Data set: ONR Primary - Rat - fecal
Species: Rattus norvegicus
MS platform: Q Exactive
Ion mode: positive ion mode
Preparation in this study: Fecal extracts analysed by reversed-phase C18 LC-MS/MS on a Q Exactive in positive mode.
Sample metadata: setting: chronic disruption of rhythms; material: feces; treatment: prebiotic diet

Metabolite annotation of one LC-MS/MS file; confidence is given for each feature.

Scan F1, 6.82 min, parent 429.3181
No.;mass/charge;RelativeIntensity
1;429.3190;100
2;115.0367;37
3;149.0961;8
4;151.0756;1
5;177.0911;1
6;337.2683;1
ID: Likely formula C22H46O6 ([M+Na]+, ion C22H46NaO6+). Confidence 0.96.
Peak formulas, by exact mass: 429.3190 precursor | 149.0961 C10H13O+ | 115.0367 C3H8NaO3+

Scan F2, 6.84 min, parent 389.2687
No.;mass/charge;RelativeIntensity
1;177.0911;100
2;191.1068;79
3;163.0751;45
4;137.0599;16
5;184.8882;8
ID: The ion is C24H37O4+. Confidence 0.96.
Peak formulas, by exact mass: 191.1068 C12H15O2+ (loss of C12H22O2) | 177.0911 C11H13O2+ | 163.0751 C10H11O2+ | 137.0599 C8H9O2+

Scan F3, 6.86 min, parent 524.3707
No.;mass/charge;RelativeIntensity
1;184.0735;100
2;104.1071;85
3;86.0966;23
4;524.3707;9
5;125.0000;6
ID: lysophosphatidylcholine; LPC 18:0; C26H54NO7P; [M+H]+.
Peak formulas, by exact mass: 524.3707 precursor | 184.0735 C5H15NO4P+ | 125.0000 C2H6O4P+ | 104.1071 C5H14NO+ | 86.0966 C5H12N+

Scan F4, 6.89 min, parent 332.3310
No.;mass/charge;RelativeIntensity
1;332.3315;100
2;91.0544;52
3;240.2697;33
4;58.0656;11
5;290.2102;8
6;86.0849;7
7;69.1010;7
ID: Benzyl-dimethyl-tetradecylammonium, CCCCCCCCCCCCCC[N+](C)(C)Cc1ccccc1 or a close isomer (C23H42N, [M]+). Class: Benzene and substituted derivatives. Confidence 0.94.
Chance of each structure for C23H42N [M]+: Benzyl-dimethyl-tetradecylammonium, CCCCCCCCCCCCCC[N+](C)(C)Cc1ccccc1 94% | something else 6%
Peak formulas, by exact mass: 332.3315 precursor | 240.2697 C16H34N+ (loss of C7H8) | 91.0544 C7H7+ | 58.0656 C3H8N+

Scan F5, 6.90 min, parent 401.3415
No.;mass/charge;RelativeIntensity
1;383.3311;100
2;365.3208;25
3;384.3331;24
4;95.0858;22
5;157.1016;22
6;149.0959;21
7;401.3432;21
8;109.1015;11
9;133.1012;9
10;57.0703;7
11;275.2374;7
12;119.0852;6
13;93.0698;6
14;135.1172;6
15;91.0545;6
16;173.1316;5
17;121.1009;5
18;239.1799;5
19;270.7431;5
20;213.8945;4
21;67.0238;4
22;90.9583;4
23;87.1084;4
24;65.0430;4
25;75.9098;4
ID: The ion is C27H45O2+. Class: Steroids and steroid derivatives. Confidence 1.00.
Peak formulas, by exact mass: 401.3432 precursor | 383.3311 C27H43O+ (loss of H2O) | 365.3208 C27H41+ (loss of 2 H2O) | 275.2374 C19H31O+ (loss of C8H14O) | 157.1016 C12H13+ | 149.0959 C10H13O+ | 135.1172 C10H15+ | 133.1012 C10H13+ | 121.1009 C9H13+ | 119.0852 C9H11+ | 109.1015 C8H13+ | 95.0858 C7H11+ | 93.0698 C7H9+ | 91.0545 C7H7+ | 57.0703 C4H9+

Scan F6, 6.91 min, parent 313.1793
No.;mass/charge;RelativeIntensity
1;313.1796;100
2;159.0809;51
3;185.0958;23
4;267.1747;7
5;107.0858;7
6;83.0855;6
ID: The ion is C20H25O3+. Confidence 0.99.
Peak formulas, by exact mass: 313.1796 precursor | 267.1747 C19H23O+ (loss of CH2O2) | 185.0958 C13H13O+ (loss of C7H12O2) | 159.0809 C11H11O+ (loss of C9H14O2) | 107.0858 C8H11+ | 83.0855 C6H11+

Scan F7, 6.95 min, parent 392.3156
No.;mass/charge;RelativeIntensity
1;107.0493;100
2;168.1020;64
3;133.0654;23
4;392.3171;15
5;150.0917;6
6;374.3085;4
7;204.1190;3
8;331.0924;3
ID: Likely formula C24H41NO3 ([M+H]+, ion C24H42NO3+). Class: Benzene and substituted derivatives. Confidence 0.99.
Chance of each structure for C24H41NO3 [M+H]+: CCCCCCCCCCCCCCC(=O)NC(CO)Cc1ccc(O)cc1 (in silico) 16% | something else 84%
Peak formulas, by exact mass: 392.3171 precursor | 168.1020 C9H14NO2+ | 150.0917 C9H12NO+ | 133.0654 C9H9O+ | 107.0493 C7H7O+

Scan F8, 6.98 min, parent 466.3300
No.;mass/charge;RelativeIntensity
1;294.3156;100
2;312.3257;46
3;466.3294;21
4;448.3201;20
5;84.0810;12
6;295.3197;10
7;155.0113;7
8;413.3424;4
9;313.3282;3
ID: Likely formula C23H48NO6P ([M+H]+, ion C23H49NO6P+). Class: Glycerophospholipids. Confidence 0.96.
Chance of each structure for C23H48NO6P [M+H]+: CCCCCCCCC=CCCCCCCCCNCCOP(=O)(O)OCC(O)CO (in silico) 9% | something else 91%
Peak formulas, by exact mass: 466.3294 precursor | 448.3201 C23H47NO5P+ (loss of H2O) | 312.3257 C20H42NO+ (loss of C3H7O5P) | 294.3156 C20H40N+ (loss of C3H9O6P) | 155.0113 C3H8O5P+ | 84.0810 C5H10N+

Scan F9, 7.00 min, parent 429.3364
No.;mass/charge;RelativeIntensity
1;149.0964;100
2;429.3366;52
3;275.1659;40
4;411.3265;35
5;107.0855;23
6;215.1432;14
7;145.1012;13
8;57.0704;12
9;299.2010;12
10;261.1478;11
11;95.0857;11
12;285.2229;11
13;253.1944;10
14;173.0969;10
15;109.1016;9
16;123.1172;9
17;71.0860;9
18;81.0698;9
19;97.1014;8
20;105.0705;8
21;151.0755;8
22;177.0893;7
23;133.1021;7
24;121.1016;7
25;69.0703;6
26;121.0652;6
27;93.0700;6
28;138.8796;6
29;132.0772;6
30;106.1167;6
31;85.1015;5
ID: The ion is C28H45O3+. Confidence 1.00.
Peak formulas, by exact mass: 429.3366 precursor | 411.3265 C28H43O2+ (loss of H2O) | 299.2010 C20H27O2+ (loss of C8H18O) | 285.2229 C20H29O+ (loss of C8H16O2) | 275.1659 C17H23O3+ (loss of C11H22) | 261.1478 C16H21O3+ (loss of C12H24) | 253.1944 C19H25+ (loss of C9H20O3) | 215.1432 C15H19O+ | 173.0969 C12H13O+ | 151.0755 C9H11O2+ | 149.0964 C10H13O+ | 145.1012 C11H13+ | 133.1021 C10H13+ | 123.1172 C9H15+ | 121.1016 C9H13+ | 121.0652 C8H9O+ | 109.1016 C8H13+ | 107.0855 C8H11+ | 105.0705 C8H9+ | 97.1014 C7H13+ | 95.0857 C7H11+ | 93.0700 C7H9+ | 85.1015 C6H13+ | 81.0698 C6H9+ | 71.0860 C5H11+ | 69.0703 C5H9+ | 57.0704 C4H9+

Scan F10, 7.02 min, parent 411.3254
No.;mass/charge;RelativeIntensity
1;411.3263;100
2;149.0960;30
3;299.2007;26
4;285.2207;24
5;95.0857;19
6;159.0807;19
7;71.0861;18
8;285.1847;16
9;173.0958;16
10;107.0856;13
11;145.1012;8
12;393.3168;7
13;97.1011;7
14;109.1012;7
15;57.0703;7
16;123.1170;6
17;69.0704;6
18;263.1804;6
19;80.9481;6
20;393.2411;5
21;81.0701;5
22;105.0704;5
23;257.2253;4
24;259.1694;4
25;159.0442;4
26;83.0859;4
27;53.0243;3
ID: The ion is C28H43O2+. Confidence 0.98.
Peak formulas, by exact mass: 411.3263 precursor | 393.3168 C28H41O+ (loss of H2O) | 299.2007 C20H27O2+ (loss of C8H16) | 285.2207 C20H29O+ (loss of C8H14O) | 285.1847 C19H25O2+ (loss of C9H18) | 259.1694 C17H23O2+ (loss of C11H20) | 257.2253 C19H29+ (loss of C9H14O2) | 173.0958 C12H13O+ | 159.0807 C11H11O+ | 159.0442 C10H7O2+ | 149.0960 C10H13O+ | 145.1012 C11H13+ | 123.1170 C9H15+ | 109.1012 C8H13+ | 107.0856 C8H11+ | 105.0704 C8H9+ | 97.1011 C7H13+ | 95.0857 C7H11+ | 83.0859 C6H11+ | 81.0701 C6H9+ | 71.0861 C5H11+ | 69.0704 C5H9+ | 57.0703 C4H9+

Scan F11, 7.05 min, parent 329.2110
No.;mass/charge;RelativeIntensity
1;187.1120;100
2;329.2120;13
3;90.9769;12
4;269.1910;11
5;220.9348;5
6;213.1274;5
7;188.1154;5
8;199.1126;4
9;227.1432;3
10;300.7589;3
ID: Likely formula C21H28O3 ([M+H]+, ion C21H29O3+). Class: Prenol lipids. Confidence 0.96.
Chance of each structure for C21H28O3 [M+H]+: methyl 7-oxodehydroabietate, COC(=O)C1(C)CCCC2(C)c3ccc(C(C)C)cc3C(=O)CC12 49% | COC(=O)C1(C)CCCC2(C)c3cc(O)c(C(C)C)cc3C=CC12 14% | C=C(C)c1cc(O)cc2c1CCC1C(C)(C(=O)OC)CCCC21C 6% | something else 31%
Peak formulas, by exact mass: 329.2120 precursor | 269.1910 C19H25O+ (loss of C2H4O2) | 213.1274 C15H17O+ (loss of C6H12O2) | 199.1126 C14H15O+ (loss of C7H14O2) | 187.1120 C13H15O+ (loss of C8H14O2)

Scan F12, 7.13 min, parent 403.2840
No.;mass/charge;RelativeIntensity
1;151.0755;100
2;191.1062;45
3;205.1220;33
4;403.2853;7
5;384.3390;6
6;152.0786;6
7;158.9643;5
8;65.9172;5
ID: The ion is C25H39O4+. Confidence 1.00.
Peak formulas, by exact mass: 403.2853 precursor | 205.1220 C13H17O2+ (loss of C12H22O2) | 191.1062 C12H15O2+ | 151.0755 C9H11O2+
